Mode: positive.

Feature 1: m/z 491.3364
69.0702, 34 [C5H9+] | 81.0700, 50 [C6H9+] |
95.0856, 60 [C7H11+] | 109.1013, 51 [C8H13+] |
151.0754, 100 [C9H11O2+] | 165.0911, 96 [C10H13O2+] |
177.0912, 48 [C11H13O2+] | 203.1066, 93 [C13H15O2+] |
221.1174, 49 [C13H17O3+] | 269.2473, 36 [C17H33O2+]
What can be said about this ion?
Tentative composition C29H47O6+. It comes off at 6.3 min.

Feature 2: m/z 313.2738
57.0340, 22 [C3H5O+] | 57.0704, 71 [C4H9+] |
69.0702, 14 [C5H9+] | 71.0859, 57 [C5H11+] |
81.0701, 21 [C6H9+] | 83.0857, 21 [C6H11+] |
85.1013, 36 [C6H13+] | 95.0856, 35 [C7H11+] |
109.1012, 18 [C8H13+] | 313.2737, 100 [precursor]
Identity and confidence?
Ion formula C19H37O3+; adduct and structure open. It comes off at 6.0 min.

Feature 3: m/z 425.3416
69.0703, 64 [C5H9+] | 81.0701, 41 [C6H9+] |
83.0857, 25 [C6H11+] | 95.0856, 48 [C7H11+] |
107.0856, 23 [C8H11+] | 109.1013, 33 [C8H13+] |
121.1011, 18 | 123.1169, 21 [C9H15+] |
165.0911, 100 [C10H13O2+] | 425.3419, 33 [precursor]
What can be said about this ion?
Ion formula C29H45O2+; adduct and structure open. Class: Prenol lipids. It comes off at 6.4 min.

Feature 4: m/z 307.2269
69.0702, 42 [C5H9+] | 83.0857, 55 [C6H11+] |
93.0699, 38 [C7H9+] | 107.0491, 73 [C7H7O+] |
111.0805, 46 [C7H11O+ (loss of C12H20O2)] | 163.1118, 100 [C11H15O+ (loss of C8H16O2)] |
177.1274, 34 [C12H17O+ (loss of C7H14O2)] | 189.1120, 42 |
229.1951, 34 | 275.2006, 58 [C18H27O2+ (loss of CH4O)]
What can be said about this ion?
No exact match. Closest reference: FA 18:3;O2 ([M+H-H2O]+ 293.2111), shifted by +14.0157 (+CH2). Ion formula C19H31O3+. The scaffold is a hypothesis. It comes off at 6.1 min.

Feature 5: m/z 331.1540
107.0492, 46 [C7H7O+] | 109.0649, 18 [C7H9O+] |
123.0441, 26 [C7H7O2+] | 135.0440, 23 [C8H7O2+ (loss of C11H16O3)] |
137.0597, 82 [C8H9O2+ (loss of C11H14O3)] | 189.0547, 46 [C11H9O3+ (loss of C8H14O2)] |
257.1534, 16 [C17H21O2+ (loss of C2H2O3)] | 285.1486, 100 [C18H21O3+ (loss of CH2O2)] |
313.1435, 14 [C19H21O4+ (loss of H2O)] | 331.1541, 87 [precursor]
Identity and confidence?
Ion formula C19H23O5+; adduct and structure open. It comes off at 6.3 min.

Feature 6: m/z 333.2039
69.0702, 5 [C5H9+] | 81.0701, 5 [C6H9+] |
93.0701, 4 [C7H9+] | 95.0854, 7 [C7H11+] |
107.0858, 4 [C8H11+] | 109.1010, 5 [C8H13+] |
135.1168, 5 | 195.0998, 8 [C9H16NaO3+ (loss of C9H14O)] |
315.1934, 32 [C18H28NaO3+ (loss of H2O)] | 333.2045, 100 [precursor]
Annotation?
Likely formula C18H30O4 ([M+Na]+, ion C18H30NaO4+). It comes off at 6.4 min.

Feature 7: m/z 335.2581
67.0546, 38 [C5H7+] | 81.0701, 61 [C6H9+] |
93.0699, 27 [C7H9+] | 95.0856, 54 [C7H11+] |
107.0856, 22 [C8H11+] | 109.1012, 31 [C8H13+] |
121.1012, 27 | 135.1168, 25 |
261.2213, 21 [C18H29O+ (loss of C3H6O2)] | 335.2577, 100 [precursor]
Best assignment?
Ion formula C21H35O3+; adduct and structure open. It comes off at 6.0 min.

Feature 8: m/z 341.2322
83.0857, 100 [C6H11+] | 109.1012, 35 [C8H13+] |
111.0805, 81 [C7H11O+] | 137.0961, 35 [C9H13O+] |
139.0753, 56 [C8H11O2+] | 151.0391, 64 [C8H7O3+ (loss of C11H26O2)] |
157.0860, 59 [C8H13O3+ (loss of C11H20O2)] | 189.1120, 89 [C9H17O4+ (loss of C10H16O)] |
291.1955, 35 [C18H27O3+ (loss of CH6O2)] | 309.2063, 33 [C18H29O4+ (loss of CH4O)]
Best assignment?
Ion formula C19H33O5+; adduct and structure open. It comes off at 6.4 min.

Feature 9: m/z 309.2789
57.0704, 38 [C4H9+] | 69.0703, 56 [C5H9+] |
71.0859, 47 [C5H11+] | 81.0701, 77 [C6H9+] |
83.0857, 64 [C6H11+] | 95.0856, 100 [C7H11+] |
109.1012, 80 [C8H13+] | 123.1168, 46 [C9H15+ (loss of C11H22O2)] |
193.1416, 47 | 249.2577, 57 [C18H33+ (loss of C2H4O2)]
What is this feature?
Ion formula C20H37O2+; adduct and structure open. Class: Fatty Acyls. It comes off at 6.1 min.

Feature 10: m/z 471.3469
95.0855, 9 [C7H11+] | 107.0855, 6 [C8H11+] |
119.0856, 7 [C9H11+] | 135.1168, 7 |
175.1482, 10 [C13H19+] | 189.1638, 17 [C14H21+] |
217.1589, 9 [C15H21O+] | 235.1694, 12 [C15H23O2+] |
425.3416, 9 [C29H45O2+ (loss of CH2O2)] | 471.3475, 100 [precursor]
What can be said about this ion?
[M+H]+ of C30H46O4. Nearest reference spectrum enoxolone, CC1(C(=O)O)CCC2(C)CCC3(C)C(=CC(=O)C4C5(C)CCC(O)C(C)(C)C5CCC43C)C2C1; the fit is partial, so an isomer is as likely. Ambiguous: CC1(C(=O)O)CCC2(C)CCC3(C)C(=C2C1)CC(=O)C1C2(C)CCC(O)C(C)(C)C2CCC13C fits too. It comes off at 6.4 min.

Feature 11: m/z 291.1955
81.0701, 24 [C6H9+] | 93.0699, 21 [C7H9+ (loss of C11H18O3)] |
95.0492, 24 [C6H7O+ (loss of C12H20O2)] | 95.0855, 21 [C7H11+ (loss of C11H16O3)] |
107.0857, 17 [C8H11+ (loss of C10H16O3)] | 125.0962, 29 [C8H13O+ (loss of C10H14O2)] |
175.1119, 17 [C12H15O+ (loss of C6H12O2)] | 245.1901, 49 [C17H25O+ (loss of CH2O2)] |
273.1848, 19 [C18H25O2+ (loss of H2O)] | 291.1950, 100 [precursor]
Which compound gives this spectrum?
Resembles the [M+H]+ spectrum of FA 18:3;O (m/z 295.2268); the precursor differs by -H4. That gives C18H26O3 ([M+H]+). Treat the relationship as a lead only. It comes off at 6.0 min.

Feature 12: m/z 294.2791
55.0548, 16 [C4H7+] | 67.0546, 29 [C5H7+] |
69.0702, 30 [C5H9+] | 81.0701, 45 [C6H9+] |
83.0857, 22 [C6H11+] | 86.0602, 100 [C4H8NO+] |
95.0492, 18 [C6H7O+ (loss of C13H29N)] | 95.0856, 48 [C7H11+ (loss of C12H25NO)] |
109.1012, 25 [C8H13+ (loss of C11H23NO)] | 294.2793, 100 [precursor]
What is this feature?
Ion formula C19H36NO+; adduct and structure open. It comes off at 6.0 min.

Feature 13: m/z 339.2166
71.0858, 47 [C5H11+] | 83.0856, 17 [C6H11+] |
99.0804, 39 [C6H11O+] | 107.0855, 21 [C8H11+] |
151.1118, 100 [C10H15O+ (loss of C9H16O4)] | 191.1066, 73 [C12H15O2+ (loss of C7H16O3)] |
209.1172, 40 [C12H17O3+ (loss of C7H14O2)] | 261.1849, 46 [C17H25O2+ (loss of C2H6O3)] |
289.1798, 73 [C18H25O3+ (loss of CH6O2)] | 307.1903, 43 [C18H27O4+ (loss of CH4O)]
What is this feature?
Ion formula C19H31O5+; adduct and structure open. It comes off at 6.0 min.

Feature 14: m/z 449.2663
57.0340, 22 [C3H5O+] | 57.0704, 33 [C4H9+] |
71.0859, 28 [C5H11+] | 85.1013, 17 [C6H13+] |
95.0855, 23 [C7H11+] | 98.9842, 40 [H4O4P+] |
136.9998, 78 [C3H6O4P+] | 155.0104, 100 [C3H8O5P+] |
313.2737, 57 [C19H37O3+ (loss of C3H5O4P)] | 449.2658, 39 [precursor]
What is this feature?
Ion formula C22H42O7P+; adduct and structure open. Another ion of the same compound would help confirm this. It comes off at 6.1 min.

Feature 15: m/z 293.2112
67.0546, 39 [C5H7+] | 79.0544, 42 [C6H7+] |
81.0701, 51 [C6H9+] | 95.0856, 44 [C7H11+ (loss of C11H18O3)] |
97.1012, 39 [C7H13+ (loss of C11H16O3)] | 107.0855, 58 [C8H11+ (loss of C10H18O3)] |
125.0961, 98 [C8H13O+ (loss of C10H16O2)] | 149.0961, 78 [C10H13O+ (loss of C8H16O2)] |
275.2007, 100 [C18H27O2+ (loss of H2O)] | 293.2120, 91 [precursor]
Annotation?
Ion formula C18H29O3+; adduct and structure open. Class: Fatty Acyls. It comes off at 6.2 min.

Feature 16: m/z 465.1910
131.0491, 68 [C9H7O+] | 137.0597, 52 [C8H9O2+] |
147.0441, 46 [C9H7O2+] | 151.0391, 73 [C8H7O3+] |
151.0754, 42 [C9H11O2+] | 163.0754, 49 [C10H11O2+] |
189.0910, 54 [C12H13O2+] | 313.1434, 100 [C19H21O4+ (loss of C8H8O3)] |
341.1385, 47 [C20H21O5+ (loss of C7H8O2)] | 465.1914, 47 [precursor]
Best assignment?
Ion formula C27H29O7+; adduct and structure open. It comes off at 6.5 min.

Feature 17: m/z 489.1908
203.1064, 3 | 359.1278, 3 |
387.1221, 5 [C24H19O5+ (loss of C5H10O2)] | 415.1908, 4 [C27H27O4+ (loss of C2H2O3)] |
429.1693, 4 | 430.1786, 4 |
443.1852, 13 [C28H27O5+ (loss of CH2O2)] | 445.2010, 100 [C28H29O5+ (loss of CO2)] |
471.1804, 21 [C29H27O6+ (loss of H2O)] | 489.1907, 64 [precursor]
Which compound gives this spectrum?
Tentative composition C29H29O7+. It comes off at 6.4 min.

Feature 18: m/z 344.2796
83.0857, 25 [C6H11+] | 97.1013, 57 [C7H13+] |
99.0803, 20 [C6H11O+] | 107.0856, 38 [C8H11+] |
125.0961, 92 [C8H13O+] | 135.0803, 27 [C9H11O+] |
153.0907, 24 [C9H13O2+ (loss of C10H25NO2)] | 203.1277, 100 [C10H19O4+ (loss of C9H19N)] |
277.2166, 51 [C18H29O2+ (loss of CH9NO2)] | 309.2425, 20 [C19H33O3+ (loss of H2O + NH3)]
What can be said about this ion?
Ion formula C19H38NO4+; adduct and structure open. Class: Fatty Acyls. It comes off at 6.3 min.

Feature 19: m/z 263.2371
67.0546, 56 [C5H7+ (loss of C13H24O)] | 81.0701, 95 [C6H9+ (loss of C12H22O)] |
93.0699, 24 [C7H9+ (loss of C11H22O)] | 95.0855, 97 [C7H11+ (loss of C11H20O)] |
109.1012, 63 [C8H13+ (loss of C10H18O)] | 121.1012, 30 |
123.1168, 30 [C9H15+ (loss of C9H16O)] | 133.1012, 24 |
245.2265, 51 [C18H29+ (loss of H2O)] | 263.2370, 100 [precursor]
Best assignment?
Ion formula C18H31O+; adduct and structure open. It comes off at 6.3 min.

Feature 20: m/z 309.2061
69.0702, 38 [C5H9+] | 81.0701, 56 [C6H9+] |
93.0699, 38 [C7H9+] | 95.0855, 42 [C7H11+] |
107.0855, 46 [C8H11+] | 121.1013, 35 |
137.0598, 100 [C8H9O2+ (loss of C10H20O2)] | 193.1223, 59 [C12H17O2+ (loss of C6H12O2)] |
277.1797, 43 | 291.1953, 34 [C18H27O3+ (loss of H2O)]
Identity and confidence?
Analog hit: FA 18:3;O | [M+H]+ | delta +13.9793 | +O -H2. So [M+H]+ of C18H28O4. The scaffold is a hypothesis. It comes off at 6.0 min.

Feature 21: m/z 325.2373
69.0703, 49 [C5H9+] | 71.0859, 65 [C5H11+] |
81.0700, 67 [C6H9+] | 83.0857, 100 [C6H11+] |
95.0856, 86 [C7H11+] | 99.0804, 55 [C6H11O+] |
109.1012, 63 [C8H13+] | 121.1012, 53 |
125.0598, 64 [C7H9O2+] | 275.2009, 50
Best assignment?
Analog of FA 18:2;O; mass difference +27.9949, +CO. Likely C19H32O4, observed as [M+H]+. The scaffold is a hypothesis. It comes off at 6.1 min.

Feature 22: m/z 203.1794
81.0701, 18 [C6H9+ (loss of C9H14)] | 95.0856, 32 [C7H11+ (loss of C8H12)] |
105.0700, 33 [C8H9+ (loss of C7H14)] | 107.0856, 17 [C8H11+ (loss of C7H12)] |
109.1013, 27 [C8H13+ (loss of C7H10)] | 119.0856, 23 [C9H11+ (loss of C6H12)] |
133.1012, 30 | 147.1169, 59 |
161.1326, 19 [C12H17+ (loss of C3H6)] | 203.1796, 100 [precursor]
Which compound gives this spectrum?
Ion formula C15H23+; adduct and structure open. It comes off at 6.4 min.

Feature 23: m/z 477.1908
371.1267, 3 | 403.1914, 5 [C26H27O4+ (loss of C2H2O3)] |
413.1747, 19 [C27H25O4+ (loss of CH2O2 + H2O)] | 415.1511, 3 |
431.1855, 100 [C27H27O5+ (loss of CH2O2)] | 441.1698, 42 [C28H25O5+ (loss of 2 H2O)] |
459.1805, 27 [C28H27O6+ (loss of H2O)] | 477.1912, 11 [precursor]
Identity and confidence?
Ion formula C28H29O7+; adduct and structure open. It comes off at 6.5 min.

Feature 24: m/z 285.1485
161.0599, 16 [C10H9O2+ (loss of C8H12O)] | 187.0753, 7 [C12H11O2+ (loss of C6H10O)] |
189.0547, 100 [C11H9O3+ (loss of C7H12)] | 189.0901, 8 [C12H13O2+ (loss of C6H8O)] |
201.0908, 7 [C13H13O2+ (loss of C5H8O)] | 203.0704, 14 [C12H11O3+ (loss of C6H10)] |
215.0703, 21 [C13H11O3+ (loss of C5H10)] | 257.1537, 33 [C17H21O2+ (loss of CO)] |
267.1383, 12 [C18H19O2+ (loss of H2O)] | 285.1491, 99 [precursor]
Identity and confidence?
Ion formula C18H21O3+; adduct and structure open. It comes off at 6.3 min.

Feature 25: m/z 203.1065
95.0856, 17 [C7H11+ (loss of C6H4O2)] | 107.0855, 15 [C8H11+ (loss of C5H4O2)] |
125.0961, 15 | 143.0856, 48 [C11H11+ (loss of C2H4O2)] |
147.1169, 29 | 161.0961, 25 [C11H13O+ (loss of C2H2O)] |
171.0805, 66 [C12H11O+ (loss of CH4O)] | 175.0754, 29 [C11H11O2+ (loss of C2H4)] |
188.0832, 36 [C12H12O2+•] | 203.1066, 100 [precursor]
Which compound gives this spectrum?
Ion formula C13H15O2+; adduct and structure open. It comes off at 6.2 min.

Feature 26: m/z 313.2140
57.0340, 34 [C3H5O+] | 57.0704, 100 [C4H9+] |
69.0702, 19 [C5H9+] | 71.0858, 76 [C5H11+] |
81.0701, 28 [C6H9+] | 83.0857, 26 [C6H11+] |
85.1013, 45 [C6H13+] | 95.0855, 45 [C7H11+] |
109.1012, 23 [C8H13+] | 313.2156, 45 [precursor]
What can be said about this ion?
Ion formula C19H30NaO2+; adduct and structure open. Another ion of the same compound would help confirm this. It comes off at 6.1 min.

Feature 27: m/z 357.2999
69.0702, 75 [C5H9+] | 81.0701, 80 [C6H9+] |
83.0857, 73 [C6H11+] | 95.0856, 95 [C7H11+] |
109.1012, 56 [C8H13+] | 121.1012, 100 |
135.1168, 93 | 247.2421, 76 [C18H31+ (loss of C3H10O4)] |
265.2527, 63 [C18H33O+ (loss of C3H8O3)] | 339.2896, 54 [C21H39O3+ (loss of H2O)]
Annotation?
[M+H]+ of MG 18:1, C21H40O4. It comes off at 6.2 min.

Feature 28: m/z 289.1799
57.0340, 8 [C3H5O+] | 67.0546, 5 [C5H7+] |
81.0701, 5 [C6H9+] | 105.0699, 5 [C8H9+ (loss of C10H16O3)] |
119.0855, 10 [C9H11+ (loss of C9H14O3)] | 135.0804, 6 [C9H11O+ (loss of C9H14O2)] |
159.0805, 20 [C11H11O+ (loss of C7H14O2)] | 233.1538, 6 [C15H21O2+ (loss of C3H4O)] |
271.1693, 15 [C18H23O2+ (loss of H2O)] | 289.1800, 100 [precursor]
What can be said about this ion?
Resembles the [M+H-H2O]+ spectrum of FA 18:4;O (m/z 275.2006); the precursor differs by +O -H2. Ion formula C18H25O3+. The formula is firmer than the structure. It comes off at 6.1 min.

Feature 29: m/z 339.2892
55.0548, 25 [C4H7+] | 67.0546, 23 [C5H7+] |
69.0703, 49 [C5H9+] | 81.0701, 39 [C6H9+] |
83.0857, 48 [C6H11+] | 95.0856, 45 [C7H11+] |
97.1012, 35 [C7H13+] | 109.1013, 25 [C8H13+] |
121.1012, 30 | 339.2897, 100 [precursor]
What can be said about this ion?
Ion formula C21H39O3+; adduct and structure open. Class: Glycerolipids. It comes off at 6.2 min.

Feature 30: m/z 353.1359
67.0546, 8 [C5H7+] | 71.0859, 12 [C5H11+] |
81.0700, 12 [C6H9+] | 95.0856, 12 [C7H11+] |
99.0804, 9 [C6H11O+] | 107.0856, 6 [C8H11+] |
109.1010, 5 [C8H13+] | 147.1165, 6 |
261.2212, 6 | 353.1363, 100 [precursor]
Annotation?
Ion formula C19H22NaO5+; adduct and structure open. Another ion of the same compound would help confirm this. It comes off at 6.3 min.

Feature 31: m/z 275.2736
81.0701, 100 [C6H9+ (loss of C14H26)] | 93.0700, 68 [C7H9+ (loss of C13H26)] |
95.0856, 96 [C7H11+ (loss of C13H24)] | 105.0700, 80 [C8H9+ (loss of C12H26)] |
107.0856, 75 [C8H11+ (loss of C12H24)] | 119.0856, 69 [C9H11+ (loss of C11H24)] |
121.1013, 63 | 133.1012, 96 |
147.1169, 62 | 149.1326, 59 [C11H17+ (loss of C9H18)]
Best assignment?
Ion formula C20H35+; adduct and structure open. It comes off at 6.4 min.

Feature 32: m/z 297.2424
67.0546, 37 [C5H7+] | 69.0702, 20 [C5H9+] |
81.0701, 100 [C6H9+] | 85.0650, 20 [C5H9O+] |
95.0856, 94 [C7H11+] | 99.0806, 28 [C6H11O+ (loss of C12H22O2)] |
109.1013, 52 [C8H13+ (loss of C10H20O3)] | 121.1013, 24 |
123.1168, 23 [C9H15+ (loss of C9H18O3)] | 279.2323, 49 [C18H31O2+ (loss of H2O)]
Best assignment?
Ion formula C18H33O3+; adduct and structure open. It comes off at 6.1 min.

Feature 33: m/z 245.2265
81.0700, 18 [C6H9+ (loss of C12H20)] | 93.0699, 17 [C7H9+ (loss of C11H20)] |
95.0855, 22 [C7H11+ (loss of C11H18)] | 121.1011, 25 |
133.1011, 27 | 147.1168, 23 |
161.1325, 34 [C12H17+ (loss of C6H12)] | 163.1481, 17 [C12H19+ (loss of C6H10)] |
175.1481, 22 [C13H19+ (loss of C5H10)] | 245.2264, 100 [precursor]
Best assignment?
Ion formula C18H29+; adduct and structure open. It comes off at 6.3 min.

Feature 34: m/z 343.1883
137.0597, 10 [C8H9O2+] | 147.0441, 8 [C9H7O2+ (loss of C10H21NaO2)] |
151.0391, 20 [C8H7O3+ (loss of C11H21NaO)] | 152.0424, 8 |
159.0807, 8 [C11H11O+ (loss of C8H17NaO3)] | 163.0756, 6 [C10H11O2+ (loss of C9H17NaO2)] |
187.0752, 8 [C12H11O2+ (loss of C7H17NaO2)] | 191.1068, 31 [C12H15O2+ (loss of C7H13NaO2)] |
219.1016, 11 [C13H15O3+ (loss of C6H13NaO)] | 343.1880, 100 [precursor]
What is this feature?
Likely formula C19H28O4 ([M+Na]+, ion C19H28NaO4+). It comes off at 6.1 min.

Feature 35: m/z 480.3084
67.0546, 7 [C5H7+] | 69.0702, 14 [C5H9+] |
81.0701, 12 [C6H9+] | 83.0857, 13 [C6H11+] |
95.0855, 13 [C7H11+] | 97.1012, 11 [C7H13+] |
109.1012, 6 [C8H13+] | 121.1012, 8 |
135.1167, 7 | 339.2895, 100 [C21H39O3+ (loss of C2H8NO4P)]
What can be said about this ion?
[M+H]+ of LPE 18:1, C23H46NO7P (rule-based lipid annotation). It comes off at 6.3 min.

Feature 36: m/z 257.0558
117.0699, 8 | 131.0856, 9 |
145.1012, 10 | 157.1013, 6 |
159.1169, 8 | 171.1167, 4 |
183.0554, 8 [C11H7N2O+ (loss of C2H2O3)] | 229.0610, 98 [C12H9N2O3+ (loss of CO)] |
239.1797, 6 | 257.0558, 100 [precursor]
Annotation?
Likely formula C13H8N2O4 ([M+H]+, ion C13H9N2O4+). It comes off at 6.3 min.

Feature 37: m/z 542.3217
67.0547, 7 [C5H7+] | 81.0701, 12 [C6H9+] |
83.0857, 5 [C6H11+] | 86.0966, 37 [C5H12N+] |
95.0856, 12 [C7H11+] | 146.9819, 100 [C2H5NaO4P+] |
337.2738, 31 [C21H37O3+] | 359.2552, 5 [C21H36NaO3+ (loss of C5H14NO4P)] |
483.2485, 39 [C23H41NaO7P+ (loss of C3H9N)] | 542.3215, 11 [precursor]
Annotation?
Likely formula C26H50NO7P ([M+Na]+, ion C26H50NNaO7P+). Class: Glycerophospholipids. It comes off at 6.0 min.

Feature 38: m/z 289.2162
81.0701, 18 [C6H9+] | 91.0542, 15 [C7H7+ (loss of C12H22O2)] |
95.0856, 18 [C7H11+ (loss of C12H18O2)] | 105.0699, 30 [C8H9+ (loss of C11H20O2)] |
119.0855, 35 [C9H11+ (loss of C10H18O2)] | 133.1011, 34 |
145.1012, 19 | 147.1168, 30 |
159.1169, 21 [C12H15+ (loss of C7H14O2)] | 289.2163, 100 [precursor]
Annotation?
Ion formula C19H29O2+; adduct and structure open. It comes off at 6.3 min.

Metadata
Source given for the study: environmental samples
MS platform: Q Exactive
This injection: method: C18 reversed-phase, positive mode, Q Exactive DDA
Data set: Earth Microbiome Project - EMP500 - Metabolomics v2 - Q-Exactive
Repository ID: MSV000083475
